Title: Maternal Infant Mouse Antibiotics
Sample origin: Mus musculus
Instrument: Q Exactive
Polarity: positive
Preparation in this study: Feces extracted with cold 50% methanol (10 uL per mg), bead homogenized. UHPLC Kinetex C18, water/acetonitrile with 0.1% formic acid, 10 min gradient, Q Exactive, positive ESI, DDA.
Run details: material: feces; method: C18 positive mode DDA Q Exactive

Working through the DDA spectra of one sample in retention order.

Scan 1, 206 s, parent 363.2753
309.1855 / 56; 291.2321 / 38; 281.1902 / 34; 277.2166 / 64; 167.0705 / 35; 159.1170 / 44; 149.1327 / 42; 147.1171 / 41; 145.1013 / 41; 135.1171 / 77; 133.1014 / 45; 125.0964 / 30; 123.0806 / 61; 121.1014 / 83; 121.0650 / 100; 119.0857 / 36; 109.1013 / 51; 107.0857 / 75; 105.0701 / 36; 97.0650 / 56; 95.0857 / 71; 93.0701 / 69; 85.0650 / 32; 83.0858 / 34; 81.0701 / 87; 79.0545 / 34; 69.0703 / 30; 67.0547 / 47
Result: Ion C19H39O6+, likely [M+H]+ of C19H38O6; structure open. Confidence 0.94.
Assigned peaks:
  67.0547: C5H7+
  69.0703: C5H9+
  79.0545: C6H7+
  81.0701: C6H9+
  83.0858: C6H11+
  85.0650: C5H9O+
  93.0701: C7H9+
  95.0857: C7H11+
  97.0650: C6H9O+
  105.0701: C8H9+
  107.0857: C8H11+
  109.1013: C8H13+
  119.0857: C9H11+
  121.0650: C8H9O+
  123.0806: C8H11O+
  125.0964: C8H13O+
  133.1014: C10H13+
  135.1171: C10H15+
  145.1013: C11H13+
  147.1171: C11H15+
  149.1327: C11H17+
  159.1170: C12H15+
  167.0705: C9H11O3+
  277.2166: C18H29O2+ (CH10O4 lost)
  291.2321: C19H31O2+ (H8O4 lost)

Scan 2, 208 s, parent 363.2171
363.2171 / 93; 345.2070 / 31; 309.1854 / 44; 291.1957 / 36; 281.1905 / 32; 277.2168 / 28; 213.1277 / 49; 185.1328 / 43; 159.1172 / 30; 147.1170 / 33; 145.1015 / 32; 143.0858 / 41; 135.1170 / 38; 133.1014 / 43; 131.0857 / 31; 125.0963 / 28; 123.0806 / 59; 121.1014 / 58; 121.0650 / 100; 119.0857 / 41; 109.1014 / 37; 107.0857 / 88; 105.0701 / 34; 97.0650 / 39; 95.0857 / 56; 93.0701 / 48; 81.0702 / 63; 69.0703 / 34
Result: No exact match. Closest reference: Muronic acid, C=C1C(=O)OC(CCCCCCCCCCCCCC(C)=O)C1C(=O)O ([M+H]+ 367.2479), shifted by -4.0313 (-H4). That gives C21H30O5 ([M+H]+). The scaffold is a hypothesis.
Assigned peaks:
  69.0703: C5H9+
  81.0702: C6H9+
  93.0701: C7H9+
  95.0857: C7H11+
  97.0650: C6H9O+
  105.0701: C8H9+
  107.0857: C8H11+
  109.1014: C8H13+
  119.0857: C9H11+
  121.0650: C8H9O+
  123.0806: C8H11O+
  131.0857: C10H11+
  133.1014: C10H13+
  135.1170: C10H15+
  143.0858: C11H11+
  145.1015: C11H13+
  147.1170: C11H15+
  159.1172: C12H15+
  185.1328: C14H17+
  281.1905: C20H25O+ (CH6O4 lost)
  309.1854: C21H25O2+ (3 H2O lost)
  345.2070: C21H29O4+ (H2O lost)
  363.2171: precursor

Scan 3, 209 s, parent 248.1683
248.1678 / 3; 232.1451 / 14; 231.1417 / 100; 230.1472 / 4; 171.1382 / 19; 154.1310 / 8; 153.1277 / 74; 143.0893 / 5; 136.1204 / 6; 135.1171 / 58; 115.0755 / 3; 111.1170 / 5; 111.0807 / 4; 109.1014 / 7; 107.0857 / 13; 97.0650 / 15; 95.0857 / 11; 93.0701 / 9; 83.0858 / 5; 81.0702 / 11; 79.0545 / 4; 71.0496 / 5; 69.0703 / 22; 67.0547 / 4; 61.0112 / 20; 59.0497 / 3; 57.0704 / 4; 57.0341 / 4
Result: The ion is C12H26NO2S+. Confidence 0.98.
Assigned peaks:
  61.0112: C2H5S+
  67.0547: C5H7+
  69.0703: C5H9+
  71.0496: C4H7O+
  79.0545: C6H7+
  81.0702: C6H9+
  83.0858: C6H11+
  93.0701: C7H9+
  95.0857: C7H11+
  97.0650: C6H9O+
  107.0857: C8H11+
  109.1014: C8H13+
  111.1170: C8H15+
  135.1171: C10H15+
  143.0893: C8H15S+
  153.1277: C10H17O+ (C2H9NOS lost)
  171.1382: C10H19O2+ (C2H7NS lost)
  231.1417: C12H23O2S+ (NH3 lost)
  248.1678: precursor

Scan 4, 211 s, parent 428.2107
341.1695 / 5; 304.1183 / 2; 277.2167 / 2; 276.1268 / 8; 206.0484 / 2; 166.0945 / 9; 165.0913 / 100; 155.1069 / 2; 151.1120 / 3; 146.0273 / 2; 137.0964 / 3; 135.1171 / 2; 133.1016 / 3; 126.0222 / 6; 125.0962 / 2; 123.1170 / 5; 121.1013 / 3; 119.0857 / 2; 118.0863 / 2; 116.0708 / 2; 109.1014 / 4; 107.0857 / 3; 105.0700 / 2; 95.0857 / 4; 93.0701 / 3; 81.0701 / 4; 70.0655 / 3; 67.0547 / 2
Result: The ion is C21H34NO6S+. Class: Benzopyrans. Confidence 1.00.
Assigned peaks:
  81.0701: C6H9+
  95.0857: C7H11+
  123.1170: C9H15+
  126.0222: C2H8NO3S+
  165.0913: C10H13O2+
  276.1268: C12H22NO4S+

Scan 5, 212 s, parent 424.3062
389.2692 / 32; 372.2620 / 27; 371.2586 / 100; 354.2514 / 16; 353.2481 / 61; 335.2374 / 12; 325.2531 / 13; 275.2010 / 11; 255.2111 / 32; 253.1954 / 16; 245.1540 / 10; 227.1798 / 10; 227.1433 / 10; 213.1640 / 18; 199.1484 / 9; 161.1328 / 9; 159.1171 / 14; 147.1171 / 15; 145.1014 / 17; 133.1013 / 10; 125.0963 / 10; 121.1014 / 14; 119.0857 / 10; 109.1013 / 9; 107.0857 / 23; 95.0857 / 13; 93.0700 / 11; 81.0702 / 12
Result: The ion is C24H42NO5+. Confidence 1.00.
Assigned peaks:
  81.0702: C6H9+
  93.0700: C7H9+
  95.0857: C7H11+
  107.0857: C8H11+
  109.1013: C8H13+
  119.0857: C9H11+
  125.0963: C8H13O+
  133.1013: C10H13+
  145.1014: C11H13+
  147.1171: C11H15+
  159.1171: C12H15+
  161.1328: C12H17+
  199.1484: C15H19+
  213.1640: C16H21+
  227.1433: C16H19O+
  227.1798: C17H23+
  275.2010: C18H27O2+
  325.2531: C23H33O+ (CH9NO4 lost)
  335.2374: C24H31O+ (H11NO4 lost)
  353.2481: C24H33O2+ (H9NO3 lost)
  371.2586: C24H35O3+ (2 H2O + NH3 lost)
  389.2692: C24H37O4+ (H2O + NH3 lost)

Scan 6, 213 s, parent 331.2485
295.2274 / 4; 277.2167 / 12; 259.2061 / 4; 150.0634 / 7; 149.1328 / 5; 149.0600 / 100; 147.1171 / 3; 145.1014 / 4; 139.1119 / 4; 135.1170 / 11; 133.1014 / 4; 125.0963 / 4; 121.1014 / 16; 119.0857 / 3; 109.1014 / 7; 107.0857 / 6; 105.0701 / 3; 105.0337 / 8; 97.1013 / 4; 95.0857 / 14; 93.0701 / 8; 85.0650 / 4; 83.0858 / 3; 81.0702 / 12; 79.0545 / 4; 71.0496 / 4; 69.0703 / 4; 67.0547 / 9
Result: Ion C18H35O5+, likely [M+H]+ of C18H34O5; structure open. Confidence 0.98.
Assigned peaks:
  67.0547: C5H7+
  69.0703: C5H9+
  71.0496: C4H7O+
  79.0545: C6H7+
  81.0702: C6H9+
  93.0701: C7H9+
  95.0857: C7H11+
  97.1013: C7H13+
  105.0337: C7H5O+
  107.0857: C8H11+
  109.1014: C8H13+
  135.1170: C10H15+
  139.1119: C9H15O+
  149.0600: C9H9O2+
  149.1328: C11H17+
  277.2167: C18H29O2+ (3 H2O lost)

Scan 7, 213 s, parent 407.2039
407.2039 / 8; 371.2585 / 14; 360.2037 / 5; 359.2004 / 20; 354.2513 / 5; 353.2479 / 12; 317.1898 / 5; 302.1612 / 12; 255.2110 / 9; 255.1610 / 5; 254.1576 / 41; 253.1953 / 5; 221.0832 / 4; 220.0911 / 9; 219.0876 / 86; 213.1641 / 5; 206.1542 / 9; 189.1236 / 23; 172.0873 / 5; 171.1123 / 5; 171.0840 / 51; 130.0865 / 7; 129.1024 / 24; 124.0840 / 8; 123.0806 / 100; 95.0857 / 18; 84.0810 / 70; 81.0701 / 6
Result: Ion C18H35N2O4S2+, likely [M+H]+ of C18H34N2O4S2; structure open. Confidence 0.91.
Ranked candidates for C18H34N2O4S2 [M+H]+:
  CSCCC(CCCCC(=O)NCCCCC(NC(C)=O)C(=O)O)SC (in silico) (12%)
  other (88%)
Assigned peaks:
  81.0701: C6H9+
  84.0810: C5H10N+
  95.0857: C7H11+
  123.0806: C8H11O+
  129.1024: C6H13N2O+
  130.0865: C6H12NO2+
  171.0840: C9H15OS+
  171.1123: C8H15N2O2+
  189.1236: C8H17N2O3+
  206.1542: C13H20NO+
  213.1641: C16H21+
  219.0876: C10H19OS2+
  254.1576: C14H24NOS+
  302.1612: C15H28NOS2+
  317.1898: C15H29N2O3S+ (C3H6OS lost)
  359.2004: C17H31N2O4S+ (CH4S lost)
  407.2039: precursor

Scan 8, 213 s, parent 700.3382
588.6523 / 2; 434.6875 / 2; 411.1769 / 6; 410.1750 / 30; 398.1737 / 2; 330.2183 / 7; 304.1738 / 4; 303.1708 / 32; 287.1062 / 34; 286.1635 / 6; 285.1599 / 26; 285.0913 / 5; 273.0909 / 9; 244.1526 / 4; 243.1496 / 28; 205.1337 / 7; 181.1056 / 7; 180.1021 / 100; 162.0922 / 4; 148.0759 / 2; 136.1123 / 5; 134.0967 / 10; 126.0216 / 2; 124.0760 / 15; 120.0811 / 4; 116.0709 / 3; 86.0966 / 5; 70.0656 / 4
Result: Ion C35H50N5O8S+, likely [M+H]+ of C35H49N5O8S; structure open. Class: Tetrapyrroles and derivatives. Confidence 0.92.
Ranked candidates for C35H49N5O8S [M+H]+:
  CCC1=C(C)C(Cc2[nH]c(Cc3[nH]c(CC4NC(=O)C(C)=C4CC)c(C)c3CCC(=O)O)c(CCC(=O)NCCS(=O)(=O)O)c2C)NC1=O (in silico) (6%)
  CCC1=C(C)C(Cc2[nH]c(Cc3[nH]c(CC4NC(=O)C(C)=C4CC)c(C)c3CCC(=O)NCCS(=O)(=O)O)c(CCC(=O)O)c2C)NC1=O (in silico) (5%)
  other (89%)
Assigned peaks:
  86.0966: C5H12N+
  120.0811: C8H10N+
  124.0760: C7H10NO+
  134.0967: C9H12N+
  136.1123: C9H14N+
  162.0922: C10H12NO+
  180.1021: C10H14NO2+
  205.1337: C12H17N2O+
  243.1496: C15H19N2O+
  303.1708: C17H23N2O3+
  330.2183: C19H28N3O2+
  410.1750: C19H28N3O5S+

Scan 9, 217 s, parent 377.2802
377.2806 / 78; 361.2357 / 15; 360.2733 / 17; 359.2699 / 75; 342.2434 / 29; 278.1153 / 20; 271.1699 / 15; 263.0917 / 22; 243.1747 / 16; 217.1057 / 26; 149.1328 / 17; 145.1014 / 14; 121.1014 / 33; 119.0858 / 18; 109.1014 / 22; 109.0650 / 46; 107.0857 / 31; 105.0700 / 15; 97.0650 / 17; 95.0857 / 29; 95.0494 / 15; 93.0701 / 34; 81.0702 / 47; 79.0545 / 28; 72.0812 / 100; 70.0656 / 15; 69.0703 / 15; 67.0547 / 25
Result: Ion formula probably C22H37N2O3+. Confidence 0.80.
Assigned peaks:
  67.0547: C5H7+
  69.0703: C5H9+
  70.0656: C4H8N+
  72.0812: C4H10N+
  79.0545: C6H7+
  81.0702: C6H9+
  93.0701: C7H9+
  95.0494: C6H7O+
  95.0857: C7H11+
  97.0650: C6H9O+
  105.0700: C8H9+
  107.0857: C8H11+
  109.0650: C7H9O+
  109.1014: C8H13+
  119.0858: C9H11+
  145.1014: C11H13+
  149.1328: C11H17+
  243.1747: C17H23O+
  342.2434: C22H32NO2+ (H2O + NH3 lost)
  359.2699: C22H35N2O2+ (H2O lost)
  377.2806: precursor

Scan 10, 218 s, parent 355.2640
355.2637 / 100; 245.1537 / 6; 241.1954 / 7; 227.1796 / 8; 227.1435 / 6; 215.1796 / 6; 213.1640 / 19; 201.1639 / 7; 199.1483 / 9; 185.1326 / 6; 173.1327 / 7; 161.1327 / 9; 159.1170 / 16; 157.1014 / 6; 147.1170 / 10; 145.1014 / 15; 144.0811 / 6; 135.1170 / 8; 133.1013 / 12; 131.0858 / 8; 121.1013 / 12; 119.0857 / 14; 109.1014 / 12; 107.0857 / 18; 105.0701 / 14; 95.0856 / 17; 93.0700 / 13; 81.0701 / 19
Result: The ion is C24H35O2+. Class: Steroids and steroid derivatives. May be an in-source fragment. Confidence 1.00.
Assigned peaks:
  81.0701: C6H9+
  93.0700: C7H9+
  95.0856: C7H11+
  105.0701: C8H9+
  107.0857: C8H11+
  109.1014: C8H13+
  119.0857: C9H11+
  131.0858: C10H11+
  133.1013: C10H13+
  135.1170: C10H15+
  145.1014: C11H13+
  147.1170: C11H15+
  157.1014: C12H13+
  159.1170: C12H15+
  161.1327: C12H17+
  173.1327: C13H17+
  185.1326: C14H17+
  199.1483: C15H19+
  201.1639: C15H21+
  213.1640: C16H21+
  215.1796: C16H23+
  227.1435: C16H19O+
  227.1796: C17H23+
  241.1954: C18H25+
  245.1537: C16H21O2+
  355.2637: precursor

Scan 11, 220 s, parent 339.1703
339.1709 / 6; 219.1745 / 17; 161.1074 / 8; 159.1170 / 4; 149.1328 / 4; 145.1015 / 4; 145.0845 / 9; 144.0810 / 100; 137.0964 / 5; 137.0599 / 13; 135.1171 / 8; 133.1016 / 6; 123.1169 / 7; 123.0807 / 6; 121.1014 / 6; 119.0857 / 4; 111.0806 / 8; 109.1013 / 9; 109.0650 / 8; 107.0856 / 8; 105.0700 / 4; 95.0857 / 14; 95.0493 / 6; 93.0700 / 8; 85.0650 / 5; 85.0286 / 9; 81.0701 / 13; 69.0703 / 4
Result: Ion C20H23N2O3+, likely [M+H]+ of C20H22N2O3; structure open. Confidence 0.91.
Ranked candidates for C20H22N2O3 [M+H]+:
  COc1cc(CCC(=O)NCCc2c[nH]c3ccccc23)ccc1O (in silico) (22%)
  other (78%)
Assigned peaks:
  69.0703: C5H9+
  81.0701: C6H9+
  85.0286: C4H5O2+
  85.0650: C5H9O+
  93.0700: C7H9+
  95.0493: C6H7O+
  95.0857: C7H11+
  107.0856: C8H11+
  109.0650: C7H9O+
  109.1013: C8H13+
  111.0806: C7H11O+
  119.0857: C9H11+
  123.0807: C8H11O+
  123.1169: C9H15+
  133.1016: C10H13+
  135.1171: C10H15+
  137.0599: C8H9O2+
  137.0964: C9H13O+
  144.0810: C10H10N+
  149.1328: C11H17+
  161.1074: C10H13N2+
  339.1709: precursor

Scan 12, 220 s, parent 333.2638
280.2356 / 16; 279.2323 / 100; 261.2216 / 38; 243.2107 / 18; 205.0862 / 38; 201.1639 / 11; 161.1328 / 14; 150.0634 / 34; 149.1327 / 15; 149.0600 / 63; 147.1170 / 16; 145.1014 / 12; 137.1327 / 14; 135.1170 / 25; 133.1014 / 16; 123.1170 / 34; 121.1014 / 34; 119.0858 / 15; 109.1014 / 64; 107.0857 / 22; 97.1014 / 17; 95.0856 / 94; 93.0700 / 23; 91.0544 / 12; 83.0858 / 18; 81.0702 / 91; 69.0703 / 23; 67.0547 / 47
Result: Level 3: related to the [M+H]+ ion of 13,14-dihydro Prostaglandin F1-alpha, CCCCCC(O)CCC1C(O)CC(O)C1CCCCCCC(=O)O, with -C2H2 (-26.0157 Da). Ion C18H37O5+, neutral C18H36O5. Treat the relationship as a lead only.
Assigned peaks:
  67.0547: C5H7+
  69.0703: C5H9+
  81.0702: C6H9+
  83.0858: C6H11+
  91.0544: C7H7+
  93.0700: C7H9+
  95.0856: C7H11+
  97.1014: C7H13+
  107.0857: C8H11+
  109.1014: C8H13+
  119.0858: C9H11+
  123.1170: C9H15+
  133.1014: C10H13+
  135.1170: C10H15+
  137.1327: C10H17+
  145.1014: C11H13+
  147.1170: C11H15+
  149.1327: C11H17+
  161.1328: C12H17+
  243.2107: C18H27+ (H10O5 lost)
  261.2216: C18H29O+ (H8O4 lost)
  279.2323: C18H31O2+ (3 H2O lost)

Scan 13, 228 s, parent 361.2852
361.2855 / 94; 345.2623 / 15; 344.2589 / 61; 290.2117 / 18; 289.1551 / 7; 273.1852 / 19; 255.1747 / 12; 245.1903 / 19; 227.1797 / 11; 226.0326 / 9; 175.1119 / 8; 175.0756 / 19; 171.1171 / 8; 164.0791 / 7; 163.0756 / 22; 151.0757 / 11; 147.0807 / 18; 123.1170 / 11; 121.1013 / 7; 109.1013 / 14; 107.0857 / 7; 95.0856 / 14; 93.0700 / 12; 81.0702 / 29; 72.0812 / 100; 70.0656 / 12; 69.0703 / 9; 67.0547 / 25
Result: The ion is C22H37N2O2+. Confidence 0.99.
Assigned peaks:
  67.0547: C5H7+
  69.0703: C5H9+
  70.0656: C4H8N+
  72.0812: C4H10N+
  81.0702: C6H9+
  93.0700: C7H9+
  95.0856: C7H11+
  107.0857: C8H11+
  109.1013: C8H13+
  123.1170: C9H15+
  147.0807: C10H11O+
  151.0757: C9H11O2+
  163.0756: C10H11O2+
  171.1171: C13H15+
  175.0756: C11H11O2+
  175.1119: C12H15O+
  227.1797: C17H23+
  245.1903: C17H25O+
  273.1852: C18H25O2+ (C4H12N2 lost)
  290.2117: C18H28NO2+ (C4H9N lost)
  344.2589: C22H34NO2+ (NH3 lost)
  361.2855: precursor

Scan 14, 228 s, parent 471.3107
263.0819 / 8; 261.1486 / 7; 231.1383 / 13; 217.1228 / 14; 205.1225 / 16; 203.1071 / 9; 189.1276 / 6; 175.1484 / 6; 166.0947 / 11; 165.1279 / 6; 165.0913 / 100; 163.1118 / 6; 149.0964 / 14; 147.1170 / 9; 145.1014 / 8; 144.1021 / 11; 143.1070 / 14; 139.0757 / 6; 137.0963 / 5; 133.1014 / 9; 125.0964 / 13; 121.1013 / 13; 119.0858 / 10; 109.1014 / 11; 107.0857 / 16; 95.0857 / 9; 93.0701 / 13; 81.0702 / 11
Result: The ion is C29H43O5+. Confidence 0.99.
Assigned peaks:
  81.0702: C6H9+
  93.0701: C7H9+
  95.0857: C7H11+
  107.0857: C8H11+
  109.1014: C8H13+
  119.0858: C9H11+
  125.0964: C8H13O+
  133.1014: C10H13+
  137.0963: C9H13O+
  139.0757: C8H11O2+
  143.1070: C8H15O2+
  145.1014: C11H13+
  147.1170: C11H15+
  149.0964: C10H13O+
  163.1118: C11H15O+
  165.0913: C10H13O2+
  165.1279: C11H17O+
  175.1484: C13H19+
  189.1276: C13H17O+
  203.1071: C13H15O2+
  205.1225: C13H17O2+
  217.1228: C14H17O2+
  231.1383: C15H19O2+
  261.1486: C16H21O3+

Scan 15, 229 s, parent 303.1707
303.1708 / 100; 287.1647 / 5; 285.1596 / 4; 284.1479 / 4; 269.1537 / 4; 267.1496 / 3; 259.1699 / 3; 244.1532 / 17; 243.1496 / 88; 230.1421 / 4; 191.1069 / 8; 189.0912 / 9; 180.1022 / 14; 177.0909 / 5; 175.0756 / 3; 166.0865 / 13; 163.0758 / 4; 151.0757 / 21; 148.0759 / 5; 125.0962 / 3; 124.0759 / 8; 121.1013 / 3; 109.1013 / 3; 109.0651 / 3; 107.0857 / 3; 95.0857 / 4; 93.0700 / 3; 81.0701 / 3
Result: The ion is C17H23N2O3+. Confidence 0.99.
Assigned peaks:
  95.0857: C7H11+
  124.0759: C7H10NO+
  148.0759: C9H10NO+
  151.0757: C9H11O2+
  163.0758: C10H11O2+
  166.0865: C9H12NO2+
  177.0909: C11H13O2+
  180.1022: C10H14NO2+
  189.0912: C12H13O2+
  191.1069: C12H15O2+
  243.1496: C15H19N2O+ (C2H4O2 lost)
  285.1596: C17H21N2O2+ (H2O lost)
  303.1708: precursor

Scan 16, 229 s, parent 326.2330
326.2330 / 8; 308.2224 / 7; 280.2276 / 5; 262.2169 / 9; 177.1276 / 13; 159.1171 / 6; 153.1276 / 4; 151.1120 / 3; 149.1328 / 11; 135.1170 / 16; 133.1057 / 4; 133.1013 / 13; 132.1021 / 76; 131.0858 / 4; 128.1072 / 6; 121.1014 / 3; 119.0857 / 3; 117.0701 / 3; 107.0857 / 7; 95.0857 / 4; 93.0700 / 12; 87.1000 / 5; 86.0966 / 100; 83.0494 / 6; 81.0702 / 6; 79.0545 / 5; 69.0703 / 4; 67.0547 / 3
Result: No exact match. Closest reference: JA-L-Ile, CCC=CCC1C(=O)CCC1CC(=O)NC(C(=O)O)C(C)CC ([M+H]+ 324.2169), shifted by +2.0157 (+H2). Ion C18H32NO4+, neutral C18H31NO4. The scaffold is a hypothesis.
Assigned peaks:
  67.0547: C5H7+
  69.0703: C5H9+
  79.0545: C6H7+
  81.0702: C6H9+
  83.0494: C5H7O+
  86.0966: C5H12N+
  93.0700: C7H9+
  95.0857: C7H11+
  107.0857: C8H11+
  119.0857: C9H11+
  128.1072: C7H14NO+
  131.0858: C10H11+
  132.1021: C6H14NO2+
  133.1013: C10H13+
  135.1170: C10H15+
  149.1328: C11H17+
  151.1120: C10H15O+
  153.1276: C10H17O+
  177.1276: C12H17O+
  262.2169: C17H28NO+ (CH2O2 + H2O lost)
  280.2276: C17H30NO2+ (CH2O2 lost)
  308.2224: C18H30NO3+ (H2O lost)
  326.2330: precursor

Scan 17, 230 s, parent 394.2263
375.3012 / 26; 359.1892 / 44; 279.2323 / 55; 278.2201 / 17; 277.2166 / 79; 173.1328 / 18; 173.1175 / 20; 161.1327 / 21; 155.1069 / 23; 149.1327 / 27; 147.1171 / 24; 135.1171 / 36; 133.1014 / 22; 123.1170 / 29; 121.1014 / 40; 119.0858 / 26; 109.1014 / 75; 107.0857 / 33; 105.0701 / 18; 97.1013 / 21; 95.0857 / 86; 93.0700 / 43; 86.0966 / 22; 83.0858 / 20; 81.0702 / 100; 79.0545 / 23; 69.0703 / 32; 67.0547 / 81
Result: The ion is C18H36NO6S+. Confidence 0.97.
Assigned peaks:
  67.0547: C5H7+
  69.0703: C5H9+
  79.0545: C6H7+
  81.0702: C6H9+
  83.0858: C6H11+
  93.0700: C7H9+
  95.0857: C7H11+
  97.1013: C7H13+
  105.0701: C8H9+
  107.0857: C8H11+
  109.1014: C8H13+
  119.0858: C9H11+
  123.1170: C9H15+
  133.1014: C10H13+
  135.1171: C10H15+
  147.1171: C11H15+
  149.1327: C11H17+
  155.1069: C9H15O2+
  161.1327: C12H17+
  173.1175: C9H17O3+
  173.1328: C13H17+
  359.1892: C18H31O5S+ (H2O + NH3 lost)

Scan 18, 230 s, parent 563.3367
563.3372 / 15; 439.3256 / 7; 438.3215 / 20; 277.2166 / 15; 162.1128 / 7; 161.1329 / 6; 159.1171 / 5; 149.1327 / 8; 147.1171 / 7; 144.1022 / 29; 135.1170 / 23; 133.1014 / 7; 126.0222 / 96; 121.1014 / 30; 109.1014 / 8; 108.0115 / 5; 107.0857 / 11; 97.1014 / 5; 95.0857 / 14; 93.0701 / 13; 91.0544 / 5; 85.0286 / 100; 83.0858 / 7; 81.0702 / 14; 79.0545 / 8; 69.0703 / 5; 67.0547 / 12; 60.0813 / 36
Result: Ion C27H51N2O8S+, likely [M+H]+ of C27H50N2O8S; structure open. Confidence 0.95.
Ranked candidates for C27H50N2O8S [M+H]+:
  C[N+](C)(C)CC(CC(=O)[O-])OC(=O)CCCCCCCC=CCCCCCCCC(=O)NCCS(=O)(=O)O (in silico) (19%)
  other (81%)
Assigned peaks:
  60.0813: C3H10N+
  67.0547: C5H7+
  69.0703: C5H9+
  79.0545: C6H7+
  81.0702: C6H9+
  83.0858: C6H11+
  85.0286: C4H5O2+
  91.0544: C7H7+
  93.0701: C7H9+
  95.0857: C7H11+
  97.1014: C7H13+
  107.0857: C8H11+
  108.0115: C2H6NO2S+
  109.1014: C8H13+
  126.0222: C2H8NO3S+
  133.1014: C10H13+
  135.1170: C10H15+
  144.1022: C7H14NO2+
  147.1171: C11H15+
  149.1327: C11H17+
  159.1171: C12H15+
  161.1329: C12H17+
  162.1128: C7H16NO3+
  277.2166: C18H29O2+
  438.3215: C25H44NO5+
  563.3372: precursor

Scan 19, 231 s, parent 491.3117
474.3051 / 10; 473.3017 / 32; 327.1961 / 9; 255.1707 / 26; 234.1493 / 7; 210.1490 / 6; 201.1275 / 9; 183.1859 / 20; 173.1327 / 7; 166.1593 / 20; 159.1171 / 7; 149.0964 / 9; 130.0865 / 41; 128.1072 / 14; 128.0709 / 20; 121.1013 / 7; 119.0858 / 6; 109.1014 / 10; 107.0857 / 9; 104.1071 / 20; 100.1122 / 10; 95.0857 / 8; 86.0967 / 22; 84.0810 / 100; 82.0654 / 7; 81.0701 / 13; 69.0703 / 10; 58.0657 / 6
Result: Ion formula probably C27H43N2O6+. Confidence 0.77.
Assigned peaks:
  58.0657: C3H8N+
  69.0703: C5H9+
  81.0701: C6H9+
  82.0654: C5H8N+
  84.0810: C5H10N+
  86.0967: C5H12N+
  95.0857: C7H11+
  100.1122: C6H14N+
  104.1071: C5H14NO+
  107.0857: C8H11+
  109.1014: C8H13+
  119.0858: C9H11+
  128.0709: C6H10NO2+
  128.1072: C7H14NO+
  130.0865: C6H12NO2+
  149.0964: C10H13O+
  159.1171: C12H15+
  166.1593: C11H20N+
  173.1327: C13H17+
  183.1859: C11H23N2+
  201.1275: C14H17O+
  210.1490: C12H20NO2+
  234.1493: C14H20NO2+
  255.1707: C13H23N2O3+
  327.1961: C21H27O3+
  473.3017: C27H41N2O5+ (H2O lost)

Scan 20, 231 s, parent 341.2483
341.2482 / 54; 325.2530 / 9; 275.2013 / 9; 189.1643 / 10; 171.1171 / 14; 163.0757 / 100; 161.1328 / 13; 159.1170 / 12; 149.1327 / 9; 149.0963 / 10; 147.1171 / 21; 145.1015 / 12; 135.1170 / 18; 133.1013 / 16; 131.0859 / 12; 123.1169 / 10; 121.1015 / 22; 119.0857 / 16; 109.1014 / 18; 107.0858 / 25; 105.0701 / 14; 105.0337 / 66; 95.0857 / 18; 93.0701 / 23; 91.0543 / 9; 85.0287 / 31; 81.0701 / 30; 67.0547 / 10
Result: The ion is C23H33O2+. Confidence 1.00.
Ranked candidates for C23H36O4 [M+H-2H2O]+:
  Nor-3k, 7a-COOH, CC(CC(=O)O)C1CCC2C3C(O)CC4CC(=O)CCC4(C)C3CCC12C (29%)
  CC(CC(=O)O)C1CCC2C3C=CC4CC(O)CCC4(C)C3CC(O)C12C (5%)
  other (66%)
Assigned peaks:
  67.0547: C5H7+
  81.0701: C6H9+
  85.0287: C4H5O2+
  91.0543: C7H7+
  93.0701: C7H9+
  95.0857: C7H11+
  105.0337: C7H5O+
  105.0701: C8H9+
  107.0858: C8H11+
  109.1014: C8H13+
  119.0857: C9H11+
  123.1169: C9H15+
  131.0859: C10H11+
  133.1013: C10H13+
  135.1170: C10H15+
  145.1015: C11H13+
  147.1171: C11H15+
  149.0963: C10H13O+
  149.1327: C11H17+
  159.1170: C12H15+
  161.1328: C12H17+
  163.0757: C10H11O2+
  171.1171: C13H15+
  189.1643: C14H21+
  275.2013: C18H27O2+ (C5H6 lost)
  341.2482: precursor

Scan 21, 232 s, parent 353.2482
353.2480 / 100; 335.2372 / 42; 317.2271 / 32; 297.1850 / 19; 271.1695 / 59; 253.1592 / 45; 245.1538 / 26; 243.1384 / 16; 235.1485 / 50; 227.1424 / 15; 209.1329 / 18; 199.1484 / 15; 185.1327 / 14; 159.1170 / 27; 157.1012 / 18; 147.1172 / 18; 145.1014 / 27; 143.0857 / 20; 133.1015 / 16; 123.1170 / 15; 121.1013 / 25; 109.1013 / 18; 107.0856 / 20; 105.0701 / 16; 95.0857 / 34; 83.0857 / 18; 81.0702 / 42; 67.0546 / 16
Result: The ion is C24H33O2+. Confidence 0.99.
Assigned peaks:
  67.0546: C5H7+
  81.0702: C6H9+
  83.0857: C6H11+
  95.0857: C7H11+
  105.0701: C8H9+
  107.0856: C8H11+
  109.1013: C8H13+
  123.1170: C9H15+
  133.1015: C10H13+
  143.0857: C11H11+
  145.1014: C11H13+
  147.1172: C11H15+
  157.1012: C12H13+
  159.1170: C12H15+
  185.1327: C14H17+
  199.1484: C15H19+
  209.1329: C16H17+
  235.1485: C18H19+
  243.1384: C16H19O2+
  245.1538: C16H21O2+
  253.1592: C18H21O+
  271.1695: C18H23O2+ (C6H10 lost)
  297.1850: C20H25O2+ (C4H8 lost)
  317.2271: C24H29+ (2 H2O lost)
  335.2372: C24H31O+ (H2O lost)
  353.2480: precursor

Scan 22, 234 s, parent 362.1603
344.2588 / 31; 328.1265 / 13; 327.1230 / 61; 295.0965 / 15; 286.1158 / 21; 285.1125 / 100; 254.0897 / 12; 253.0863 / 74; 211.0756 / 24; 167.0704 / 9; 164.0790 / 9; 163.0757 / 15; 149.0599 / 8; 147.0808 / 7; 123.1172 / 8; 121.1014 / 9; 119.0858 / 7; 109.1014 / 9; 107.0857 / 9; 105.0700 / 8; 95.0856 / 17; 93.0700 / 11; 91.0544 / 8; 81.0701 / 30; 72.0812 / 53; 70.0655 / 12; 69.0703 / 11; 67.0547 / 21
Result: The ion is C19H24NO6+. Confidence 0.92.
Assigned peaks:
  67.0547: C5H7+
  69.0703: C5H9+
  81.0701: C6H9+
  91.0544: C7H7+
  93.0700: C7H9+
  95.0856: C7H11+
  105.0700: C8H9+
  107.0857: C8H11+
  109.1014: C8H13+
  119.0858: C9H11+
  123.1172: C9H15+
  147.0808: C10H11O+
  149.0599: C9H9O2+
  163.0757: C10H11O2+
  167.0704: C9H11O3+
  211.0756: C14H11O2+
  253.0863: C16H13O3+
  285.1125: C17H17O4+ (C2H7NO2 lost)
  295.0965: C18H15O4+ (CH9NO2 lost)
  327.1230: C19H19O5+ (H2O + NH3 lost)
